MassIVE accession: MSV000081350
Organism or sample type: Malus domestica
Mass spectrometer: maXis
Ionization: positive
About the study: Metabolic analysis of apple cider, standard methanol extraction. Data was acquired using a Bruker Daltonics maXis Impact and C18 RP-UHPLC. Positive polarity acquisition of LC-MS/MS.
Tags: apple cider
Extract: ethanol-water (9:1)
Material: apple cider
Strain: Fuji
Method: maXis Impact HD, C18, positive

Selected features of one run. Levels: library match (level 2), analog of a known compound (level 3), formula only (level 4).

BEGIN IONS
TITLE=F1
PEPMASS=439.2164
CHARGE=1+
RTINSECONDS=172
67.0553 61 C5H7+
71.0502 21
81.0697 31
83.0854 69 C6H11+
85.0283 68 C4H5O2+
97.0280 55 C5H5O2+
109.1006 999 C8H13+
110.1041 101
115.0389 62 C5H7O3+
127.0384 49 C6H7O3+
127.1110 303 C8H15O+
128.1151 21
133.0487 97 C5H9O4+
145.0485 77 C6H9O4+
145.1218 23
END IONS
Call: C19H35O11+; most likely C19H34O11 as [M+H]+. No structure assigned. Likely class: Fatty Acyls. Confidence 0.73.

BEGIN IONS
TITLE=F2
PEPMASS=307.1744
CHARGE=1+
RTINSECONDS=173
67.0555 231 C5H7+
71.0486 56 C4H7O+
81.0698 92 C6H9+
82.0748 28
83.0851 142 C6H11+
85.0280 296 C4H5O2+
85.0648 29
95.0847 34
97.0291 39
98.9757 43
99.0434 29
107.0867 27
109.0278 46 C6H5O2+ (loss of C8H22O5)
109.1009 999 C8H13+ (loss of C6H14O7)
110.1032 113
121.0725 24
127.0396 60 C6H7O3+ (loss of C8H20O4)
127.1108 254 C8H15O+ (loss of C6H12O6)
128.1144 30
129.0703 23
131.0006 40
135.0804 32
143.0903 40
145.0487 123 C6H9O4+ (loss of C8H18O3)
147.0433 54 C9H7O2+ (loss of C5H20O5)
147.0767 26
149.0175 66
149.0941 34
156.0351 31
158.9974 40
167.0225 47
177.0064 39
202.1053 40
231.0634 65
237.0316 32
END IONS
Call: The ion is C14H27O7+. Confidence 1.00.

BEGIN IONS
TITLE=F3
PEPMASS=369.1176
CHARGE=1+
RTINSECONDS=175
71.0136 50 C3H3O2+
73.0298 50
85.0280 151 C4H5O2+
91.0546 999 C7H7+
92.0568 87
95.0120 81 C5H3O2+
97.0283 76 C5H5O2+
99.0087 29
101.0230 74 C4H5O3+
103.0378 42 C4H7O3+
113.0220 263 C5H5O3+
123.0101 31
131.0334 70 C5H7O4+
137.0585 110 C8H9O2+
141.0183 231 C6H5O4+
145.0254 41
149.0939 34
159.0264 61
169.0519 46
177.0505 51
193.0859 273 C11H13O3+ (loss of C6H8O6)
194.0900 49
197.0435 52 C9H9O5+ (loss of C8H12O4)
271.0467 54
END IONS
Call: The ion is C17H21O9+. Likely class: Organooxygen compounds. Confidence 0.98.

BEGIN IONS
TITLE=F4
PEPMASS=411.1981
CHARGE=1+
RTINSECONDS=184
81.0711 34
95.0862 95 C7H11+
99.0785 28
113.0251 20
117.0564 56
123.0799 104 C8H11O+
141.0177 76 C6H5O4+
141.0918 70 C8H13O2+
177.0095 23
209.1526 24 C13H21O2+
215.1259 163
265.0978 23
409.2154 23
411.1982 999 C19H32NaO8+ precursor
END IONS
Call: C19H32NaO8+; most likely C19H32O8 as [M+Na]+. No structure assigned. This ion alone may not settle the call. Confidence 0.91.

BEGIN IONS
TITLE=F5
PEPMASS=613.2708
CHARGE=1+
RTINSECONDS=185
95.0841 29
121.0641 119 C8H9O+
125.0584 31
139.0745 125 C8H11O2+
143.0690 90 C7H11O3+
147.1157 75 C11H15+
157.0861 101 C8H13O3+
159.0634 84 C7H11O4+
161.1322 32
165.1271 72 C11H17O+
169.1212 88 C10H17O2+
175.1110 102 C12H15O+
189.1259 110 C13H17O+
193.1214 318 C12H17O2+
194.1245 41
199.1100 95 C14H15O+
200.1139 21
207.1377 192 C13H19O2+
208.1387 27
209.1520 21
211.1326 494 C12H19O3+
212.1365 60
217.1217 857 C14H17O2+
218.1245 122
225.1477 48 C13H21O3+
229.1429 232 C12H21O4+
230.1469 23
235.1322 999 C14H19O3+
236.1346 159
253.1425 928 C14H21O4+
254.1458 148
255.1483 26
271.1536 146 C14H23O5+
272.1589 27
289.1647 245 C14H25O6+
290.1664 22
END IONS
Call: The ion is C26H45O16+. Confidence 0.97.

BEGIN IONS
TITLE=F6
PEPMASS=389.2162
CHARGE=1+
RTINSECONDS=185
85.0284 104 C4H5O2+
95.0872 29
99.0807 84 C6H11O+
101.0597 29
107.0853 57 C8H11+
109.1007 37
121.1010 101 C9H13+
125.0964 61 C8H13O+
127.0379 34
133.1011 129 C10H13+
135.0805 68 C9H11O+
135.1178 45 C10H15+
137.0963 65 C9H13O+
137.1312 51 C10H17+
139.0738 83 C8H11O2+
139.1114 57 C9H15O+
147.1171 65 C11H15+
149.0952 233 C10H13O+
149.1309 82 C11H17+
150.0997 31
151.1119 84 C10H15O+
153.0915 52 C9H13O2+
155.1058 29
161.1312 35
163.1478 128 C12H19+
173.1317 117 C13H17+
181.1590 70 C12H21O+
191.1422 269 C13H19O+ (loss of C6H14O7)
192.1432 35
199.0405 38
209.1532 999 C13H21O2+ (loss of C6H12O6)
210.1566 114
217.0525 39
227.1653 52 C13H23O3+ (loss of C6H10O5)
245.0458 36
387.1633 105
END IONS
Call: C19H33O8+; most likely C19H32O8 as [M+H]+. No structure assigned. Confidence 0.98.

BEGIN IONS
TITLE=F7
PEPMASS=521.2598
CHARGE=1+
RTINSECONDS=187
85.0291 43 C4H5O2+
99.0804 35
121.1009 30
133.1003 61 C10H13+
135.0812 24
137.0944 26
147.1156 21
149.0952 80 C10H13O+
149.1312 30
151.1110 52 C10H15O+
163.1468 53 C12H19+
173.1315 35
177.1615 28
181.1573 38
191.1428 211 C13H19O+
192.1441 29
195.1752 20
207.1379 30
209.1528 999 C13H21O2+
210.1566 155
211.1619 21
227.1631 203 C13H23O3+
228.1685 39
END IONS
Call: The ion is C24H41O12+. Confidence 1.00.

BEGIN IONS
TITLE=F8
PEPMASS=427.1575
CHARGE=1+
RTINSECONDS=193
85.0276 40 C4H5O2+
139.1144 60
145.0500 62 C6H9O4+
185.0427 90
203.0533 268
257.0716 58
265.1042 345 C12H18NaO5+ (loss of C6H10O5)
267.1151 56
297.1006 43
427.1581 999 C18H28NaO10+ precursor
END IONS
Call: C18H28NaO10+; most likely C18H28O10 as [M+Na]+. No structure assigned. Confidence 0.95.
Ranked candidates for C18H28O10 [M+Na]+: 0.09 CC(=CC=CCC(C)C(CC(=O)O)OC1OC(CO)C(O)C(O)C1O)C(=O)O; 0.04 COc1cc(C(O)C(C)OC2OC(CO)C(O)C(O)C2O)cc(OC)c1OC; 0.87 something else

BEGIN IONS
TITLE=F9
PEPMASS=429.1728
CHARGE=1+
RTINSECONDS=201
85.0275 12
203.0519 197 C6H12NaO6+
204.0549 12
205.1199 20
239.0935 18
241.0722 14
249.1088 51 C12H18NaO4+ (loss of C6H12O6)
250.1110 9
257.1064 42
259.0845 18
267.1197 462 C12H20NaO5+ (loss of C6H10O5)
268.1234 61
281.1040 11
283.0850 26
301.0950 30
325.0989 15
343.1108 11
429.1729 999 C18H30NaO10+ precursor
END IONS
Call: C18H30NaO10+; most likely C18H30O10 as [M+Na]+. No structure assigned. Confidence 0.99.
Ranked candidates for C18H30O10 [M+Na]+: 0.11 CC(CC=CCC(C)C(CC(=O)O)OC1OC(CO)C(O)C(O)C1O)C(=O)O; 0.89 something else

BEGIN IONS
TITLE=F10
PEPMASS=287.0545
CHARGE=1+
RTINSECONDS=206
121.1021 19
123.0411 17
123.1174 25
130.9999 26
141.0685 18 C11H9+ (loss of C4H2O6)
144.0600 17
145.0500 23
149.0094 23
159.0802 21
169.0628 37 C12H9O+ (loss of C3H2O5)
175.0379 19 C10H7O3+ (loss of C5H4O3)
176.0462 32
177.0522 81
178.0583 18
186.0657 22
187.0467 26
187.0743 56 C12H11O2+ (loss of C3O4)
197.0573 40 C13H9O2+ (loss of C2H2O4)
200.0460 29
202.1087 43
203.0328 157 C11H7O4+ (loss of C4H4O2)
204.0365 20
213.0549 123 C13H9O3+ (loss of C2H2O3)
214.0634 55
215.0681 48 C13H11O3+ (loss of C2O3)
225.0530 22 C14H9O3+ (loss of CH2O3)
231.0643 18 C13H11O4+ (loss of C2O2)
241.0472 27 C14H9O4+ (loss of CH2O2)
242.0566 274
243.0613 108
245.0421 47 C13H9O5+ (loss of C2H2O)
259.0602 26 C14H11O5+ (loss of CO)
269.0445 110 C15H9O5+ (loss of H2O)
287.0542 999 C15H11O6+ precursor
END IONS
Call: The ion is C15H11O6+. Confidence 1.00.

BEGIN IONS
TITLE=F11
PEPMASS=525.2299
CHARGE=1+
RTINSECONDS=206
177.1636 75 C13H21+
209.1513 80
273.1189 25 C9H21O9+
393.1797 28
525.2304 999 C24H38NaO11+ precursor
END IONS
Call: C24H38NaO11+; most likely C24H38O11 as [M+Na]+. No structure assigned. Likely class: Fatty Acyls. This ion alone may not settle the call. Confidence 0.92.

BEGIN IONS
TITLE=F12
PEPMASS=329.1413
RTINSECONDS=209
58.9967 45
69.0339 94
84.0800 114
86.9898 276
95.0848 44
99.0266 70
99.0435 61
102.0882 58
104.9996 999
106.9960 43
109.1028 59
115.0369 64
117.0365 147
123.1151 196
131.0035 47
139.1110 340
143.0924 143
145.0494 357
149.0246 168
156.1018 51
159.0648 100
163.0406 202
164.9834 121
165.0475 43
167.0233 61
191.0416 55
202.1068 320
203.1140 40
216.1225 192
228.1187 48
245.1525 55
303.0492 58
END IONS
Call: Unknown.

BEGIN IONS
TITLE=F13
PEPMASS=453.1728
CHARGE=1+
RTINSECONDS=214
85.0290 20 C4H5O2+
127.0380 13 C6H7O3+
133.1016 16 C10H13+
143.0312 16 C4H8NaO4+
145.1006 14 C11H13+
153.0182 16 C7H5O4+
159.1186 17
163.0367 17
163.1101 26
173.0976 17
185.0416 37 C6H10NaO5+
203.0523 269
204.0550 13
215.1073 15 C14H15O2+
222.0848 16
226.0669 16
229.1208 43
245.0852 21 C7H17O9+
247.1304 29
263.0953 53
265.0766 27
273.1082 28 C14H18NaO4+ (loss of C6H12O6)
281.1064 46
283.0838 19
289.0663 29 C13H14NaO6+ (loss of C7H16O4)
291.1198 319 C14H20NaO5+ (loss of C6H10O5)
292.1251 52
304.0533 18
307.0861 38
323.1143 16
325.0948 57
333.1300 16
341.1255 20
349.0943 18
409.1812 34 C19H30NaO8+ (loss of CO2)
453.1732 999 C20H30NaO10+ precursor
END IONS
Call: C20H30NaO10+; most likely C20H30O10 as [M+Na]+. No structure assigned. Confidence 0.97.

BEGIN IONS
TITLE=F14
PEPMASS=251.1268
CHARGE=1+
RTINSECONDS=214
79.0542 72 C6H7+ (loss of C8H12O4)
91.0543 64 C7H7+ (loss of C7H12O4)
93.0688 49 C7H9+ (loss of C7H10O4)
95.0490 42 C6H7O+ (loss of C8H12O3)
97.0643 30
105.0461 39
105.0694 158 C8H9+ (loss of C6H10O4)
107.0481 132 C7H7O+ (loss of C7H12O3)
107.0849 44 C8H11+ (loss of C6H8O4)
109.0640 54 C7H9O+ (loss of C7H10O3)
117.0690 91 C9H9+ (loss of C5H10O4)
119.0842 37
121.0643 116 C8H9O+ (loss of C6H10O3)
129.0685 31
130.0770 85
131.0844 88 C10H11+ (loss of C4H8O4)
133.0661 54
135.0800 32
135.1160 38
137.0589 33
143.0867 36
145.0654 59 C10H9O+ (loss of C4H10O3)
145.1005 431 C11H13+ (loss of C3H6O4)
146.1042 44
147.0792 31
148.0891 116
158.0719 33
159.0803 44 C11H11O+ (loss of C3H8O3)
159.1166 162 C12H15+ (loss of C2H4O4)
163.1111 999 C11H15O+ (loss of C3H4O3)
164.1144 102
169.1024 31
173.0946 111 C12H13O+ (loss of C2H6O3)
187.1107 94 C13H15O+ (loss of CH2O2 + H2O)
191.1053 53 C12H15O2+ (loss of C2H4O2)
215.1071 38
END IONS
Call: C14H19O4+; most likely C14H18O4 as [M+H]+. No structure assigned. Confidence 0.74.

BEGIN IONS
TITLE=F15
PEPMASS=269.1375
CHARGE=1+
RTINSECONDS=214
79.0544 61 C6H7+ (loss of C8H14O5)
81.0702 28
91.0537 86 C7H7+ (loss of C7H14O5)
93.0696 96 C7H9+ (loss of C7H12O5)
95.0496 41 C6H7O+ (loss of C8H14O4)
97.0649 41 C6H9O+ (loss of C8H12O4)
105.0690 190 C8H9+ (loss of C6H12O5)
107.0481 98 C7H7O+ (loss of C7H14O4)
107.0852 95 C8H11+ (loss of C6H10O5)
109.0638 27
117.0682 42 C9H9+ (loss of C5H12O5)
119.0849 44 C9H11+ (loss of C5H10O5)
121.0643 110 C8H9O+ (loss of C6H12O4)
125.0591 41 C7H9O2+ (loss of C7H12O3)
130.0760 33
131.0011 37
131.0852 61 C10H11+ (loss of C4H10O5)
133.0639 80 C9H9O+ (loss of C5H12O4)
135.1175 52 C10H15+ (loss of C4H6O5)
144.0915 38
145.0647 46 C10H9O+ (loss of C4H12O4)
145.1001 394 C11H13+ (loss of C3H8O5)
146.1041 35
148.0871 45
149.0110 49
151.0756 31
158.0716 59
159.0784 36
159.1171 108 C12H15+ (loss of C2H6O5)
163.0775 26
163.1111 999 C11H15O+ (loss of C3H6O4)
164.1143 86
169.1007 28
173.0957 163 C12H13O+ (loss of C2H8O4)
187.1123 97 C13H15O+ (loss of CH6O4)
191.1067 32
END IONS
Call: C14H21O5+; most likely C14H20O5 as [M+H]+. No structure assigned. Confidence 0.97.

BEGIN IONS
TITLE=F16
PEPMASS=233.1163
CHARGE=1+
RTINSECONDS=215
91.0521 156
93.0710 118 C7H9+ (loss of C7H8O3)
95.0489 103 C6H7O+ (loss of C8H10O2)
98.9753 265
105.0696 496 C8H9+ (loss of C6H8O3)
107.0479 123 C7H7O+ (loss of C7H10O2)
107.0856 128 C8H11+ (loss of C6H6O3)
115.0560 94
116.9844 124
117.0691 301 C9H9+ (loss of C5H8O3)
119.0490 130 C8H7O+ (loss of C6H10O2)
119.0842 117 C9H11+ (loss of C5H6O3)
121.0648 192 C8H9O+ (loss of C6H8O2)
128.0611 143
129.0704 96 C10H9+ (loss of C4H8O3)
130.0766 301
131.0841 244 C10H11+ (loss of C4H6O3)
141.0698 79 C11H9+ (loss of C3H8O3)
143.0839 87 C11H11+ (loss of C3H6O3)
144.0915 104
145.0647 203 C10H9O+ (loss of C4H8O2)
145.1001 999 C11H13+ (loss of C3H4O3)
146.1041 73
147.0812 79 C10H11O+ (loss of C4H6O2)
148.0879 100
154.0776 155
155.0807 107
158.0717 259
159.0801 94 C11H11O+ (loss of C3H6O2)
159.1161 210 C12H15+ (loss of C2H2O3)
163.1109 632 C11H15O+ (loss of C3H2O2)
164.1141 107
169.1007 138 C13H13+ (loss of CH2O2 + H2O)
173.0956 674 C12H13O+ (loss of C2H4O2)
187.1100 187 C13H15O+ (loss of CH2O2)
215.1075 75 C14H15O2+ (loss of H2O)
END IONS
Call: C14H17O3+; most likely C14H16O3 as [M+H]+. No structure assigned. Confidence 0.78.

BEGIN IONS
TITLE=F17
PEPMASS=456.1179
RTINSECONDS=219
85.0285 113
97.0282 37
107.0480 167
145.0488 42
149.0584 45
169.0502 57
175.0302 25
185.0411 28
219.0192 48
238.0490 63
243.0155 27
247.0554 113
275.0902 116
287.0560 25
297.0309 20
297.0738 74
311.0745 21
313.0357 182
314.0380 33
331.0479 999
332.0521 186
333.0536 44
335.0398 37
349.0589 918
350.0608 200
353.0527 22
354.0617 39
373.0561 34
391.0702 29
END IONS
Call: Unknown.

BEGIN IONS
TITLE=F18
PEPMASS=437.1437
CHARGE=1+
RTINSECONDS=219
107.0486 999 C7H7O+
108.0528 68
127.0382 34 C6H7O3+
131.0498 26 C9H7O+
149.0585 158 C9H9O2+
150.0643 24
169.0485 252 C8H9O4+
170.0522 27
173.0589 60 C11H9O2+
181.0472 29 C9H9O4+
193.0484 55 C10H9O4+
211.0601 45 C10H11O5+
215.0705 25 C13H11O3+
219.0668 60
233.0829 30
235.0576 46 C12H11O5+
247.0594 33 C13H11O5+ (loss of C8H14O5)
275.0897 270 C15H15O5+ (loss of C6H10O5)
276.0932 32
287.0919 25 C16H15O5+ (loss of C5H10O5)
317.1000 25 C17H17O6+ (loss of C4H8O4)
353.1017 39 C20H17O6+ (loss of CH8O4)
END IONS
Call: [M+H]+ of Phloridzin (C21H24O10); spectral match. O=C(CCc1ccc(O)cc1)c1c(O)cc(O)cc1OC1OC(CO)C(O)C(O)C1O Regioisomers cannot be ruled out by MS2. Class: Flavonoids.
